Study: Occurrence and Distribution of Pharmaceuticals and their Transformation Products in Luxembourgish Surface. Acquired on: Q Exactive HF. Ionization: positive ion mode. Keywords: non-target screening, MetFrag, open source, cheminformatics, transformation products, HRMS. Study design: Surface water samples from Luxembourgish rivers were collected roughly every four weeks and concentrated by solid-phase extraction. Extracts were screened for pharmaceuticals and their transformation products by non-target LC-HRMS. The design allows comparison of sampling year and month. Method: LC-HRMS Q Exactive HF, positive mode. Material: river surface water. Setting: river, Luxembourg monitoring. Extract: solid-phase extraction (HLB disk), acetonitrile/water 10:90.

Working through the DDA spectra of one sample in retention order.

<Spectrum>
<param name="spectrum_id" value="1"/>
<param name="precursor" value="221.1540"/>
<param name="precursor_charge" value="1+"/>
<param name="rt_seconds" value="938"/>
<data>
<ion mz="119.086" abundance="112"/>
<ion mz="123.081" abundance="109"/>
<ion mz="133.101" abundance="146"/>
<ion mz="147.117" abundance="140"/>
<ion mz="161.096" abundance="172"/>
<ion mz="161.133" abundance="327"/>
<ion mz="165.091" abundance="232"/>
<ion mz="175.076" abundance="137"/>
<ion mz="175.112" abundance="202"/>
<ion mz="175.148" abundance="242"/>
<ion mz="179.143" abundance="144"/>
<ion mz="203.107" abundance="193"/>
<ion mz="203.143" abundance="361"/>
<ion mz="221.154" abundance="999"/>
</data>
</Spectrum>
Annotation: Ion formula C14H21O2+; adduct and structure open.

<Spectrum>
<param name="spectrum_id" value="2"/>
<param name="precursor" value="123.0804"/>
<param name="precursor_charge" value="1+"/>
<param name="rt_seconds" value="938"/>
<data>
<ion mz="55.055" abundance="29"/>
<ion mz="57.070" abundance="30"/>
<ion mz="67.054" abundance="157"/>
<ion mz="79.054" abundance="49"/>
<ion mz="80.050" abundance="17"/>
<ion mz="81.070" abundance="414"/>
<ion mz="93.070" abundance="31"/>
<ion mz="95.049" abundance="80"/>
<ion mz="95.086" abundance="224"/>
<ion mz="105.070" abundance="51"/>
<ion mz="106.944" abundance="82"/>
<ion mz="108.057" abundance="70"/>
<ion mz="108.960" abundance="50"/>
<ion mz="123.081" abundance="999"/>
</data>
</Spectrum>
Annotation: Ion formula C8H11O+; adduct and structure open. Class: Phenols.

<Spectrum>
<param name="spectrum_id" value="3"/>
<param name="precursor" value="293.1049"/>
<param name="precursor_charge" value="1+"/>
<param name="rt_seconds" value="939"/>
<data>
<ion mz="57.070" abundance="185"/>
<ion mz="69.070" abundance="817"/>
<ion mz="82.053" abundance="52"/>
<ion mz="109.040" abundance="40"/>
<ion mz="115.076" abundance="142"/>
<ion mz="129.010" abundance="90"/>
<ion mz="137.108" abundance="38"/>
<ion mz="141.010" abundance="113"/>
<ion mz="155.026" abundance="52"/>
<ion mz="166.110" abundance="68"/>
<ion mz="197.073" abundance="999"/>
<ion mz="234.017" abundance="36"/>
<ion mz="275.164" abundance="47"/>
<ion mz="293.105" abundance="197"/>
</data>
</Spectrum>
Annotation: Putatively Climbazole (C15H17ClN2O2, [M+H]+): CC(C)(C)C(=O)C(Oc1ccc(Cl)cc1)n1ccnc1. Belongs to Benzenoids / Phenol ethers.

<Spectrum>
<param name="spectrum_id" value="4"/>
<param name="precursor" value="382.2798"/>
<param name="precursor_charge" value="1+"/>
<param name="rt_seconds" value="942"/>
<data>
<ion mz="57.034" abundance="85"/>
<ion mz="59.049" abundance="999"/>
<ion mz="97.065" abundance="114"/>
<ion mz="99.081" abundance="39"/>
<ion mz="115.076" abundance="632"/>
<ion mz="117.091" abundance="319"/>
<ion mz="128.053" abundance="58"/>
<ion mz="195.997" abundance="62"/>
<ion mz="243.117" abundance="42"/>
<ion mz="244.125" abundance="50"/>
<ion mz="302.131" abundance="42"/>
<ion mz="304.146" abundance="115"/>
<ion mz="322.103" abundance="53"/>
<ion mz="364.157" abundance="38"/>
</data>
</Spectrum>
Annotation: Likely formula C18H36O7 ([M+NH4]+, ion C18H40NO7+). Class: Organooxygen compounds.

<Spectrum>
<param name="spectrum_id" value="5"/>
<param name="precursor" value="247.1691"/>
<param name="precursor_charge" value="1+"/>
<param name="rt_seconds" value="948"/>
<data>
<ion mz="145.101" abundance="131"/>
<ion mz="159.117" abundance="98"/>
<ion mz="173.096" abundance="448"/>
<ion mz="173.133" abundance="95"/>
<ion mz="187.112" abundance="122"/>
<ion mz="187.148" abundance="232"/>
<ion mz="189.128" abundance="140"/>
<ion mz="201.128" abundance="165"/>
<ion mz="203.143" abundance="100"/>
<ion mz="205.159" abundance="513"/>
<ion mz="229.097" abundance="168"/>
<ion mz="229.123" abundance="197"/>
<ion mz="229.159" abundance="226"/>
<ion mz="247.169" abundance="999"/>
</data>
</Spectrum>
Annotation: Fragment formulas: 229.159 C16H21O+, 205.159 C14H21O+, 187.148 C14H19+, 173.096 C12H13O+. Ion formula C16H23O2+; adduct and structure open.

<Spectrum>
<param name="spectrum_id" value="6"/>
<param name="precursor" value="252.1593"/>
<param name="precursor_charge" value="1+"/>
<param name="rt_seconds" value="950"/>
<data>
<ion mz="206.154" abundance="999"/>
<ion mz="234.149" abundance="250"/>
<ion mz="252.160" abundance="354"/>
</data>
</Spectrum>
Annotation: Likely formula C14H21NO3 ([M+H]+, ion C14H22NO3+).
Chance of each structure for C14H21NO3 [M+H]+: CC(C)CC(NCCc1ccc(O)cc1)C(=O)O 0.10 | 8-(5-hydroxy-6-methyl-2-pyridinyl)octanoic acid, Cc1nc(CCCCCCCC(=O)O)ccc1O 0.06 | 2-[(2-hydroxy-2-phenylethyl)amino]-4-methylpentanoic acid, CC(C)CC(NCC(O)c1ccccc1)C(=O)O 0.05 | not listed 0.79

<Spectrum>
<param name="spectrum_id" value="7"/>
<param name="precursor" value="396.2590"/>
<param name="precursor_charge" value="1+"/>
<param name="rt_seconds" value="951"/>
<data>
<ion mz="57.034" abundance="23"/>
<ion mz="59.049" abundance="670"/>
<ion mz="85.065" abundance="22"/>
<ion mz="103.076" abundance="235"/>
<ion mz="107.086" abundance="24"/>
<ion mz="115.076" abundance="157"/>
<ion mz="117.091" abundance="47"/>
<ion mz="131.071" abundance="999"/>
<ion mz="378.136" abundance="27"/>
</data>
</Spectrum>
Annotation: Likely formula C18H34O8 ([M+NH4]+, ion C18H38NO8+).

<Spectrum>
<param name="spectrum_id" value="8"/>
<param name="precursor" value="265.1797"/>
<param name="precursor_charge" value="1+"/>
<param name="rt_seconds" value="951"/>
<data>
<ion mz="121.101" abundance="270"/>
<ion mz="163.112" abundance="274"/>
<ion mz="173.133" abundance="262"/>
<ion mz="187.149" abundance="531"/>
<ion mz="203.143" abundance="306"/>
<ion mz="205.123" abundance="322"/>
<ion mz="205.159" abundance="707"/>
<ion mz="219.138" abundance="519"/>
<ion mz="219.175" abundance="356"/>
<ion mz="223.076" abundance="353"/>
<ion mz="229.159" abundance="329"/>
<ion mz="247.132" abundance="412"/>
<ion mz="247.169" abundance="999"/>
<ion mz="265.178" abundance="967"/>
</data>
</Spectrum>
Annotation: Assigned ions: 247.169 C16H23O2+, 229.159 C16H21O+, 219.175 C15H23O+, 219.138 C14H19O2+, 205.159 C14H21O+, 187.149 C14H19+. Ion formula C16H25O3+; adduct and structure open.

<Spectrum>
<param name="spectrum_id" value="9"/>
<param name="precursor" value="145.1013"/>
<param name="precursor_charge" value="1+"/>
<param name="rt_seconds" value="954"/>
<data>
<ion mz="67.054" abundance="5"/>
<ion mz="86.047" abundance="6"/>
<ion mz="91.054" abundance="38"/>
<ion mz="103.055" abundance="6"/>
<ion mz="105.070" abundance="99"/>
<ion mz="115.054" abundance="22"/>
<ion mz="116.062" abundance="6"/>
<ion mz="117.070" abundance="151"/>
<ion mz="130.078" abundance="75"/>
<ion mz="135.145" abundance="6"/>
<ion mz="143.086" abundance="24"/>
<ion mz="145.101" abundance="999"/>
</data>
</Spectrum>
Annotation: Ion formula C11H13+; adduct and structure open.

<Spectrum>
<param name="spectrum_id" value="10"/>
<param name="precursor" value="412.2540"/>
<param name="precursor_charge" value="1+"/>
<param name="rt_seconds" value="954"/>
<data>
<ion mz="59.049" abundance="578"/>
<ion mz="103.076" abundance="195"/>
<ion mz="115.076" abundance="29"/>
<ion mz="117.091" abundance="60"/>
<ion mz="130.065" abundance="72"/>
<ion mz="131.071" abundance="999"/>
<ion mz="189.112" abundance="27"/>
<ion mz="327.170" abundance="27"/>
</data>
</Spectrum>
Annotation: Peaks explained: 131.071 C6H11O3+, 117.091 C6H13O2+, 103.076 C5H11O2+, 59.049 C3H7O+. Likely formula C18H34O9 ([M+NH4]+, ion C18H38NO9+).

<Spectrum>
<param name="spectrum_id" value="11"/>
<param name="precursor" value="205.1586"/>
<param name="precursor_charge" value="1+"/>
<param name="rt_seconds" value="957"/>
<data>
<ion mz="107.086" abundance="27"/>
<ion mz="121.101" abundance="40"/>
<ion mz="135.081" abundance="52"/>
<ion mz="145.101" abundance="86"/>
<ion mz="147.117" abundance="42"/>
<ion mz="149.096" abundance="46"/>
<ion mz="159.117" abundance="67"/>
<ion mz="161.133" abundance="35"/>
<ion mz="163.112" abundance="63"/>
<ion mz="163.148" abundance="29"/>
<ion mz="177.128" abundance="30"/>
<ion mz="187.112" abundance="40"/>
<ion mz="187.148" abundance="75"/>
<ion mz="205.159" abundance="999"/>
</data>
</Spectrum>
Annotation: Ion formula C14H21O+; adduct and structure open.

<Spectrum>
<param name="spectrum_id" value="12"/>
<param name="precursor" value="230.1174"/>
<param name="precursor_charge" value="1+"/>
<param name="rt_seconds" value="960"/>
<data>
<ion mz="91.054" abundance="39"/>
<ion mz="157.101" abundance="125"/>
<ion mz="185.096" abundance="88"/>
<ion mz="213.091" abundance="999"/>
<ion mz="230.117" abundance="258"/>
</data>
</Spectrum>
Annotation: Main product ions: 213.091 C14H13O2+, 185.096 C13H13O+, 157.101 C12H13+. Ion formula C14H16NO2+; adduct and structure open.

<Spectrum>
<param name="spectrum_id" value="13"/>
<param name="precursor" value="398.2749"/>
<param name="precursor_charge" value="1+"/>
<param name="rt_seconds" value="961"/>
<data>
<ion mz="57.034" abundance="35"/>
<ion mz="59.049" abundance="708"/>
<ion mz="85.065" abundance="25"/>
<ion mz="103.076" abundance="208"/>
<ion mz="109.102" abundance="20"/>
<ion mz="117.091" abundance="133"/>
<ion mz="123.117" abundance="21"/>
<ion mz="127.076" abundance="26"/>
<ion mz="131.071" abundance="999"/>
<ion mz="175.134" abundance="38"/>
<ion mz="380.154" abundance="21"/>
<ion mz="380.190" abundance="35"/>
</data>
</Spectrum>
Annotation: Fragment formulas: 131.071 C6H11O3+, 117.091 C6H13O2+, 103.076 C5H11O2+, 59.049 C3H7O+. Likely formula C18H36O8 ([M+NH4]+, ion C18H40NO8+). Class: Organooxygen compounds.
Chance of each structure for C18H36O8 [M+NH4]+: CC(O)COC(C)COC(C)COC(C)COC(C)COC(C)C(=O)O (in silico) 0.20 | CC(O)COC(C)COC(C)COC(C)C(=O)OC(C)COC(C)CO 0.03 | not listed 0.77

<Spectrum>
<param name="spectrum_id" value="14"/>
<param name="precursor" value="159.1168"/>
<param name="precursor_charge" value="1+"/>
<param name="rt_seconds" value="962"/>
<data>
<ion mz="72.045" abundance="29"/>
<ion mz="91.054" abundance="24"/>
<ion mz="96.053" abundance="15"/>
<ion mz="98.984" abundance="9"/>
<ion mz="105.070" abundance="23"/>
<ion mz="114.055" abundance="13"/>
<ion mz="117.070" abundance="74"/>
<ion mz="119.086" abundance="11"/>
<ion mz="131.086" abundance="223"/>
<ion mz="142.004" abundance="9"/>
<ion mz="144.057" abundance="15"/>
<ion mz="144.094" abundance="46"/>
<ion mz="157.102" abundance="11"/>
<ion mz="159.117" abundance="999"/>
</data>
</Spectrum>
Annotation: Main product ions: 131.086 C10H11+, 117.070 C9H9+, 91.054 C7H7+. Ion formula C12H15+; adduct and structure open. May be an in-source fragment.

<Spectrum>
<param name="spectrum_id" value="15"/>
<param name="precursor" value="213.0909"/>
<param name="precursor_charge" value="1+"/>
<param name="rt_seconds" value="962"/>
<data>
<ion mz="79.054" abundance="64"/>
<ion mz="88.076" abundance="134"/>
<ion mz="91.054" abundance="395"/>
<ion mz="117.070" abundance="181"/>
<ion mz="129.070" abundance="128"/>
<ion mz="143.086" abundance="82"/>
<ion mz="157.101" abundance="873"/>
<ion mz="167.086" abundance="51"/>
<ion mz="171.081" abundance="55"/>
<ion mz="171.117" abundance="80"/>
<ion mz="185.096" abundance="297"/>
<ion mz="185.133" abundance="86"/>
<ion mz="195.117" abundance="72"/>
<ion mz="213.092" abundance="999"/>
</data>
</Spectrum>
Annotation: Peaks explained: 185.096 C13H13O+, 157.101 C12H13+, 91.054 C7H7+. Ion formula C14H13O2+; adduct and structure open. May be an in-source fragment of 12.

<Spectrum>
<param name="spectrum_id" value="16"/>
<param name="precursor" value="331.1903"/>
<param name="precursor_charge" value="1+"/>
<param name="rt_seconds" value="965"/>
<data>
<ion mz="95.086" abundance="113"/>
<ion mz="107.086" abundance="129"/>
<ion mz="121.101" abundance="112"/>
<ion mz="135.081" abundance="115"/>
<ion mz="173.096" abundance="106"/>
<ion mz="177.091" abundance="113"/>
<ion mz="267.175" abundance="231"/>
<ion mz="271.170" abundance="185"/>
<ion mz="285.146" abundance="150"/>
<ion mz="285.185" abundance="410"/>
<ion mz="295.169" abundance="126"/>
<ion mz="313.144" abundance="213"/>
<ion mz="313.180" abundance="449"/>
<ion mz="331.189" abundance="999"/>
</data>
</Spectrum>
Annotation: Ion formula C20H27O4+; adduct and structure open.

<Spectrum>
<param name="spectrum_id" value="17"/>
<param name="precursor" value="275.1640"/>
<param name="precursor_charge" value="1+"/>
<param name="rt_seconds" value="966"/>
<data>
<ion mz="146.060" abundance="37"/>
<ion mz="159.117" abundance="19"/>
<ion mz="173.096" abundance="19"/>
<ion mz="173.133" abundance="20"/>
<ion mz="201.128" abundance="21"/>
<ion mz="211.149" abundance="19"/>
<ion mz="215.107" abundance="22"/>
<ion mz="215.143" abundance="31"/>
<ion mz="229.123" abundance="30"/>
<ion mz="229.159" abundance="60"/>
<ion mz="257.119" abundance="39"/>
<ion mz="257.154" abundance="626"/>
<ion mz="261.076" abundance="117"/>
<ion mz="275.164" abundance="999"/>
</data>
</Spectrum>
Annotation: Ion formula C17H23O3+; adduct and structure open.

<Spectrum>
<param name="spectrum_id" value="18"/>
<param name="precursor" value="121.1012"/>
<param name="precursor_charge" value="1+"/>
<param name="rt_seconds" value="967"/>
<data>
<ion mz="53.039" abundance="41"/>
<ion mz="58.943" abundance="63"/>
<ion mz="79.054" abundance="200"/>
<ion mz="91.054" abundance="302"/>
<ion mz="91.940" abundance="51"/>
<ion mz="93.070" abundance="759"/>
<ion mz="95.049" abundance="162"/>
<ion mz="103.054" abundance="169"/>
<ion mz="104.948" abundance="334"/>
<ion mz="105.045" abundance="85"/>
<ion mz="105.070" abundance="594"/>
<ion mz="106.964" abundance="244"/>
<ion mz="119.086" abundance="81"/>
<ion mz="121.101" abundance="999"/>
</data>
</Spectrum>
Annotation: Ion formula C9H13+; adduct and structure open. May be an in-source fragment.

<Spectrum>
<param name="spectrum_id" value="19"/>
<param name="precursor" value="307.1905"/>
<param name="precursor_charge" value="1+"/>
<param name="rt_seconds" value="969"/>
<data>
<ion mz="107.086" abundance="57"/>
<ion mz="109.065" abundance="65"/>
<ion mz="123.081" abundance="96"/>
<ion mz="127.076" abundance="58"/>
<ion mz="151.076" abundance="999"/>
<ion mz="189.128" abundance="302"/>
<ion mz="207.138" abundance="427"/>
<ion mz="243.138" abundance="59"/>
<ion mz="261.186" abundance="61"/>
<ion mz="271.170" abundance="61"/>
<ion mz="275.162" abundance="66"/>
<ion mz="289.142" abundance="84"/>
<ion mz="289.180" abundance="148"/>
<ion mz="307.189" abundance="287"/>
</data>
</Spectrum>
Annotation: Peaks explained: 207.138 C13H19O2+, 151.076 C9H11O2+. Ion formula C18H27O4+; adduct and structure open.

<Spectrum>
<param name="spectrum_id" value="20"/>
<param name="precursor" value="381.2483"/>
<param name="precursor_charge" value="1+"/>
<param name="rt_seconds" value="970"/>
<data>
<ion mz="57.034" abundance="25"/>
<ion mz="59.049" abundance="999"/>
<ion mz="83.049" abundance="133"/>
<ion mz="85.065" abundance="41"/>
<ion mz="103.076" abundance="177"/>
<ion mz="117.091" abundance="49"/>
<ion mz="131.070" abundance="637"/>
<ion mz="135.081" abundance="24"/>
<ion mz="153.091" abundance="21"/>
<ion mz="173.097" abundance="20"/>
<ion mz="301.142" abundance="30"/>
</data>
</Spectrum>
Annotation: Likely formula C18H36O8 ([M+H]+, ion C18H37O8+). Class: Organooxygen compounds.
Chance of each structure for C18H36O8 [M+H]+: CC(O)COC(C)COC(C)COC(C)COC(C)COC(C)C(=O)O (in silico) 0.18 | CC(O)COC(C)COC(C)COC(C)C(=O)OC(C)COC(C)CO 0.05 | CC(O)COC(C)COC(C)COC(C)COC(C)COCCC(=O)O 0.03 | not listed 0.74

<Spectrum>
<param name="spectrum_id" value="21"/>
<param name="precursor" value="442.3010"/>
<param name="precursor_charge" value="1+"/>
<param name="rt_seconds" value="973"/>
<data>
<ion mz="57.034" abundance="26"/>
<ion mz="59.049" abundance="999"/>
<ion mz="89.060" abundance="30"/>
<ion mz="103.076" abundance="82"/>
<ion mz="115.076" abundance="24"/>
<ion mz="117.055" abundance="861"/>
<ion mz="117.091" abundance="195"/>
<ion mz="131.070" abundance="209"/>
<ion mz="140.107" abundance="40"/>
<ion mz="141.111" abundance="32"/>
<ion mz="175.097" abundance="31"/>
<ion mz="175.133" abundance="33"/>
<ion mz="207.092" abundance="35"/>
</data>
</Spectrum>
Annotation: Main product ions: 131.070 C6H11O3+, 117.055 C5H9O3+, 59.049 C3H7O+. Likely formula C20H40O9 ([M+NH4]+, ion C20H44NO9+).

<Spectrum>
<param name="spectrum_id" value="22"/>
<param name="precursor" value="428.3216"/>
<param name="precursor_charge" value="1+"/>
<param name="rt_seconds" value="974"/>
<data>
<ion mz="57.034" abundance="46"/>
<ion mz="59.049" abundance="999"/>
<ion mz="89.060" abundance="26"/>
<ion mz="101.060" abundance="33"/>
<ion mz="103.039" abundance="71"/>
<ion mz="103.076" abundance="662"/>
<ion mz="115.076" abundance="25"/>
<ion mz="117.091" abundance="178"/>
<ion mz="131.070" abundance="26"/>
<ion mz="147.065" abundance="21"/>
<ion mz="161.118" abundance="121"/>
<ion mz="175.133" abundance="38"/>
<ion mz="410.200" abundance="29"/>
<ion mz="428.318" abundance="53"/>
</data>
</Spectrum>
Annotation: Likely formula C20H42O8 ([M+NH4]+, ion C20H46NO8+). Class: Organooxygen compounds.
Chance of each structure for C20H42O8 [M+NH4]+: CC(O)COC(C)COC(C)COC(C)COC(C)COC(C)COCCO (in silico) 0.13 | CC(CO)OCC(C)OCC(C)OCC(C)OCC(C)OCC(C)OCCO (in silico) 0.04 | not listed 0.83

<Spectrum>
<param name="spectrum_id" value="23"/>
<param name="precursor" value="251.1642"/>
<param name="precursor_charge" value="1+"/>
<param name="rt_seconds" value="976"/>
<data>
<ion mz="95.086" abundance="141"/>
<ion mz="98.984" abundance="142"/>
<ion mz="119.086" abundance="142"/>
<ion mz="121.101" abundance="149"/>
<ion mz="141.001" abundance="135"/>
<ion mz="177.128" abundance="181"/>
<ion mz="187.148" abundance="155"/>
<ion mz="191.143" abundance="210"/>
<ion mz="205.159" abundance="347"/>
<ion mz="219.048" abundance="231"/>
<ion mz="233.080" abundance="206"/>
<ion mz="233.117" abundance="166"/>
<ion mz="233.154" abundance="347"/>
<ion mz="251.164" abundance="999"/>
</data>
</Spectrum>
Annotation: Peaks explained: 233.154 C15H21O2+, 205.159 C14H21O+, 191.143 C13H19O+, 187.148 C14H19+, 177.128 C12H17O+, 121.101 C9H13+. Likely formula C15H22O3 ([M+H]+, ion C15H23O3+).

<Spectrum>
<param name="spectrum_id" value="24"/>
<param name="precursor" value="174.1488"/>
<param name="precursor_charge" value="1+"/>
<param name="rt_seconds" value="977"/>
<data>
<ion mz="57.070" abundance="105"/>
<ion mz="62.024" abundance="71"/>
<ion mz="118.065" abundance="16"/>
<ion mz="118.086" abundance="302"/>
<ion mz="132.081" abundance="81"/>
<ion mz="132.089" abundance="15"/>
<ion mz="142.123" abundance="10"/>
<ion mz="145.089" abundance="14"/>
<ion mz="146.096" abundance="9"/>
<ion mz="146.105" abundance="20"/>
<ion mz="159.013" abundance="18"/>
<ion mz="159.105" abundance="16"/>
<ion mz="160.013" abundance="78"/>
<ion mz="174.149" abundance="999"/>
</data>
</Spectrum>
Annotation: Likely formula C9H19NO2 ([M+H]+, ion C9H20NO2+).

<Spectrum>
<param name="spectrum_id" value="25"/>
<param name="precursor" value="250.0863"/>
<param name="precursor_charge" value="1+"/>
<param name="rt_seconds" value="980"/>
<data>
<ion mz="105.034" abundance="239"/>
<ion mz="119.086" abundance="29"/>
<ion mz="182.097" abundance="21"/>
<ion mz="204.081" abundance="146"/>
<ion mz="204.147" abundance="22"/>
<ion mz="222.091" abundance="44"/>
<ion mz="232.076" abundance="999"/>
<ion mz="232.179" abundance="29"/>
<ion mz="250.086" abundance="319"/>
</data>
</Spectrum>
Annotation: Assigned ions: 232.076 C16H10NO+, 222.091 C15H12NO+, 204.081 C15H10N+, 105.034 C7H5O+. Likely formula C16H11NO2 ([M+H]+, ion C16H12NO2+).
Chance of each structure for C16H11NO2 [M+H]+: 2-Cyano-3,3-diphenylacrylic acid, N#CC(C(=O)O)=C(c1ccccc1)c1ccccc1 0.41 | not listed 0.59

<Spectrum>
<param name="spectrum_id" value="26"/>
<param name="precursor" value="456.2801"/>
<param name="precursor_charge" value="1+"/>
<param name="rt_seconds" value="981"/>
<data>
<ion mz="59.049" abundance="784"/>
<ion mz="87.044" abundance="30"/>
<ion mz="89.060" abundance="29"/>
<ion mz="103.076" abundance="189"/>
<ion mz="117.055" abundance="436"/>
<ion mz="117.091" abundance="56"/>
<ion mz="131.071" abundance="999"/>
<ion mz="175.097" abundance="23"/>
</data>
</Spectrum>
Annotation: Main product ions: 131.071 C6H11O3+, 117.091 C6H13O2+, 117.055 C5H9O3+, 103.076 C5H11O2+, 59.049 C3H7O+. Likely formula C20H38O10 ([M+NH4]+, ion C20H42NO10+).

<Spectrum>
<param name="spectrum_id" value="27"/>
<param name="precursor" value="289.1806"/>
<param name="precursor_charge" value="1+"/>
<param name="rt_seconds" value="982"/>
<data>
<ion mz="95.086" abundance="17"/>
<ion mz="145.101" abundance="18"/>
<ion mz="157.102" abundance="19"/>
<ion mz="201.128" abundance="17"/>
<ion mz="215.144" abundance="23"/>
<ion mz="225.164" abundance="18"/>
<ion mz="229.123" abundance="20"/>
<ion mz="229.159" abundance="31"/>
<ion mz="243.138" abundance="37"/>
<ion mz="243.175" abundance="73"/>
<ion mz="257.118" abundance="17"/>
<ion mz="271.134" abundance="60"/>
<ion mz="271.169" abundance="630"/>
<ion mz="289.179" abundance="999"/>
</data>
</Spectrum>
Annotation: Ion formula C18H25O3+; adduct and structure open.

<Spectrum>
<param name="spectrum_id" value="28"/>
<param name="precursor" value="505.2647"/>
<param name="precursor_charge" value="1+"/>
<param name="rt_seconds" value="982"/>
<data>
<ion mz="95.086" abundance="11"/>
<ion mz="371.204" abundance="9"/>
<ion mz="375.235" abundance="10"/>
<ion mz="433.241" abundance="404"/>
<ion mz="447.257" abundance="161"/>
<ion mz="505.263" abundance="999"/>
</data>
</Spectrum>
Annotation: Peaks explained: 447.257 C20H40NaO9+, 433.241 C19H38NaO9+. Likely formula C22H42O11 ([M+Na]+, ion C22H42NaO11+). Class: Carboxylic acids and derivatives.
Chance of each structure for C22H42O11 [M+Na]+: C=CCOCCOCCOCCOCCOCCOCCOCCOCCOCCC(=O)O 0.42 | CCCCCC(=O)OCCOCCOCCOCCOCCOCCOCCOCC(=O)O 0.17 | O=C(O)CCOCCOCCOCCOCCOCCOCCOCCOC1CCCCO1 0.08 | not listed 0.33

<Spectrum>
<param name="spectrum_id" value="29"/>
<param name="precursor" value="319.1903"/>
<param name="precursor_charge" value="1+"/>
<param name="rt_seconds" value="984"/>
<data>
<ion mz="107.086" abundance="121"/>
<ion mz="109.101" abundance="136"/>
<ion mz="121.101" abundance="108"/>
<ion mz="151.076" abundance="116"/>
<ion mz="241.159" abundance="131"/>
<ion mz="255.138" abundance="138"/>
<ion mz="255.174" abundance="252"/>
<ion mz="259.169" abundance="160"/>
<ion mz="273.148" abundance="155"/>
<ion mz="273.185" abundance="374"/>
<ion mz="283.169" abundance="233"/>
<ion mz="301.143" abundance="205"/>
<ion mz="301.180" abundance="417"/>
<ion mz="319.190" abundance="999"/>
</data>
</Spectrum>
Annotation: Ion formula C19H27O4+; adduct and structure open.

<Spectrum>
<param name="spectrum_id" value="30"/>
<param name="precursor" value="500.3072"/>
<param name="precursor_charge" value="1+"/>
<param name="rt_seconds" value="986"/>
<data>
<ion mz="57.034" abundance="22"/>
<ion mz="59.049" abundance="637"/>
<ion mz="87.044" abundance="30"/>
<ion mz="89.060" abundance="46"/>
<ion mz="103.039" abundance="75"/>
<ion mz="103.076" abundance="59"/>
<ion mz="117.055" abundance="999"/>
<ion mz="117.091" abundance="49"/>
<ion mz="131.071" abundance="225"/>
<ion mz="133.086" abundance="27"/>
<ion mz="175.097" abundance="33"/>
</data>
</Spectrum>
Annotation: Likely formula C22H42O11 ([M+NH4]+, ion C22H46NO11+).

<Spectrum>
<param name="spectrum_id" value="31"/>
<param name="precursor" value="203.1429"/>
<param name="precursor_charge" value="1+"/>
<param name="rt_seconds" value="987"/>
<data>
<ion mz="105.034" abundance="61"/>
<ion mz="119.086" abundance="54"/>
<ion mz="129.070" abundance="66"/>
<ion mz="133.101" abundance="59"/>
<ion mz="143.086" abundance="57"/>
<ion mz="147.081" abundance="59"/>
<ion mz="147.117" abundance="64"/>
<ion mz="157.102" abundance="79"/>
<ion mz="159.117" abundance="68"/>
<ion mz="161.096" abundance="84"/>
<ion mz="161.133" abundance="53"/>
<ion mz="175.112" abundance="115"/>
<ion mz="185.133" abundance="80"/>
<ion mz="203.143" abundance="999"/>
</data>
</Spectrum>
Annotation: Ion formula C14H19O+; adduct and structure open.

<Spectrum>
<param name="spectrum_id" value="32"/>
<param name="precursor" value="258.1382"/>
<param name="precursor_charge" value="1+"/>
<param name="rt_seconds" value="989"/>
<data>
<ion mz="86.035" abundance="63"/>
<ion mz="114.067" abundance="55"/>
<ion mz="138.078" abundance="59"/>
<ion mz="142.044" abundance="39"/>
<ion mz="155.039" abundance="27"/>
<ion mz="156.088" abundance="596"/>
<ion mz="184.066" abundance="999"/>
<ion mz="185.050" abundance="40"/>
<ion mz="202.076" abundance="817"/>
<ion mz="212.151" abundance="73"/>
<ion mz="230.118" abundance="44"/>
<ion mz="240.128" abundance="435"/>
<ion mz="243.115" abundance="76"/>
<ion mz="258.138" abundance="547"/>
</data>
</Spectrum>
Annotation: Losses: C4H8 (butene) to 202.076. C10H19N5OS, seen as [M+H]+. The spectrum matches Terbutrynesulfoxide, CCNc1nc(NC(C)(C)C)nc(S(C)=O)n1 (MSI level 2).

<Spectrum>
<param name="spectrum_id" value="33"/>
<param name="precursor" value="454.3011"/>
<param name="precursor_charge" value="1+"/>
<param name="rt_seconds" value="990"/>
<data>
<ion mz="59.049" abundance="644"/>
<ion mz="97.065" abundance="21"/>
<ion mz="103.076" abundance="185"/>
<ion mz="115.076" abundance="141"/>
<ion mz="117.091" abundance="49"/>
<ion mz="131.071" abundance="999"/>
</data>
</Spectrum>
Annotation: Ion formula probably C21H44NO9+.
